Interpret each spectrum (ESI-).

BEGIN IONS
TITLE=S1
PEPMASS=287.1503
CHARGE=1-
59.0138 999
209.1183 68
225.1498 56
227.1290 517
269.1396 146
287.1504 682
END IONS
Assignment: Composition C14H23O6-; not identified further. CE 27.5.
Peak formulas, by exact mass: 287.1504 C14H23O6- (precursor); 269.1396 C14H21O5- (loss of H2O); 227.1290 C12H19O4- (loss of C2H4O2); 225.1498 C13H21O3- (loss of CH2O3); 209.1183 C12H17O3- (loss of C2H6O3); 59.0138 C2H3O2-

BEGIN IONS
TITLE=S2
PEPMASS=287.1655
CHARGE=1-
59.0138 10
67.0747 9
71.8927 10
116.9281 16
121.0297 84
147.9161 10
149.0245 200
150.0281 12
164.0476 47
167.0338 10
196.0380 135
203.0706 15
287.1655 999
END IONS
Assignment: Ion C18H23O3-, likely [M-H]- of C18H24O3; structure open. Likely class: Benzene and substituted derivatives. CE 27.5.
Structure candidates for C18H24O3 [M-H]-, most likely first: COC(=O)c1ccc(O)c(CC=C(C)CCC=C(C)C)c1 (in silico) (0.12); something else (0.88)
Peak formulas, by exact mass: 287.1655 C18H23O3- (precursor); 164.0476 C9H8O3-•; 149.0245 C8H5O3- (loss of C10H18); 121.0297 C7H5O2- (loss of C11H18O); 59.0138 C2H3O2-

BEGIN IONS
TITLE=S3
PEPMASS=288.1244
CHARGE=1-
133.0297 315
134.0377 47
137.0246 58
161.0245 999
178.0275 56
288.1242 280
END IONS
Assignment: Ion C16H18NO4-, likely [M-H]- of C16H19NO4; structure open. Likely class: Cinnamic acids and derivatives. CE 27.5.
Structure candidates for C16H19NO4 [M-H]-, most likely first: O=C(C=Cc1ccc(O)c(O)c1)OC1CC2CCC(C1)N2 (in silico) (0.21); something else (0.79)
Peak formulas, by exact mass: 288.1242 C16H18NO4- (precursor); 161.0245 C9H5O3- (loss of C7H13NO); 137.0246 C7H5O3- (loss of C9H13NO); 133.0297 C8H5O2- (loss of C8H13NO2)

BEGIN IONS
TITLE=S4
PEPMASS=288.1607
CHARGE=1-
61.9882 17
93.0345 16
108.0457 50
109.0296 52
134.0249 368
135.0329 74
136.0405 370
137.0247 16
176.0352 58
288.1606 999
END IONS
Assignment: Ion C17H22NO3-, likely [M-H]- of C17H23NO3; structure open. CE 27.5.
Peak formulas, by exact mass: 288.1606 C17H22NO3- (precursor); 176.0352 C9H6NO3- (loss of C8H16); 137.0247 C7H5O3- (loss of C10H17N); 136.0405 C7H6NO2- (loss of C10H16O); 135.0329 C7H5NO2-•; 134.0249 C7H4NO2- (loss of C10H18O); 109.0296 C6H5O2- (loss of C11H17NO); 108.0457 C6H6NO- (loss of C11H16O2); 93.0345 C6H5O- (loss of C11H17NO2)

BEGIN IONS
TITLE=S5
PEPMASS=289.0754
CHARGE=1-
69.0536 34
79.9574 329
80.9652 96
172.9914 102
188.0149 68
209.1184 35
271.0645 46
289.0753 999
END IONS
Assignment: Ion C12H17O6S-, likely [M-H]- of C12H18O6S; structure open. CE 27.5.
Peak formulas, by exact mass: 289.0753 C12H17O6S- (precursor); 271.0645 C12H15O5S- (loss of H2O); 209.1184 C12H17O3- (loss of SO3); 188.0149 C7H8O4S-•; 172.9914 C6H5O4S- (loss of C6H12O2); 80.9652 HO3S-

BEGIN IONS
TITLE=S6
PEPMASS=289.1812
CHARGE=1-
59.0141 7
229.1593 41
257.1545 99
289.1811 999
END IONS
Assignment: Composition C18H25O3-; not identified further. CE 27.5.
Peak formulas, by exact mass: 289.1811 C18H25O3- (precursor); 257.1545 C17H21O2- (loss of CH4O); 59.0141 C2H3O2-

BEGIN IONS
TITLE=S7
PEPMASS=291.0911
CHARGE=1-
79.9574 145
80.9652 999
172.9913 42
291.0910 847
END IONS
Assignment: Ion C12H19O6S-, likely [M-H]- of C12H20O6S; structure open. CE 27.5.
Peak formulas, by exact mass: 291.0910 C12H19O6S- (precursor); 172.9913 C6H5O4S- (loss of C6H14O2); 80.9652 HO3S-

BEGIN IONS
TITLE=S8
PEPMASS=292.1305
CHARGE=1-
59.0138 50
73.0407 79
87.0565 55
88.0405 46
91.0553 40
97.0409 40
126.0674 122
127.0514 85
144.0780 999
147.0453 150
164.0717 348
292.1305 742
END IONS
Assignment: Composition C14H18N3O4-; not identified further. Likely class: Carboxylic acids and derivatives. CE 27.5.
Peak formulas, by exact mass: 292.1305 C14H18N3O4- (precursor); 164.0717 C9H10NO2- (loss of C5H8N2O2); 147.0453 C9H7O2- (loss of C5H11N3O2); 144.0780 C5H10N3O2- (loss of C9H8O2); 127.0514 C5H7N2O2- (loss of C9H11NO2); 126.0674 C5H8N3O- (loss of C9H10O3); 97.0409 C4H5N2O- (loss of C10H13NO3); 91.0553 C7H7-; 88.0405 C3H6NO2-; 87.0565 C3H7N2O-; 73.0407 C2H5N2O-; 59.0138 C2H3O2-
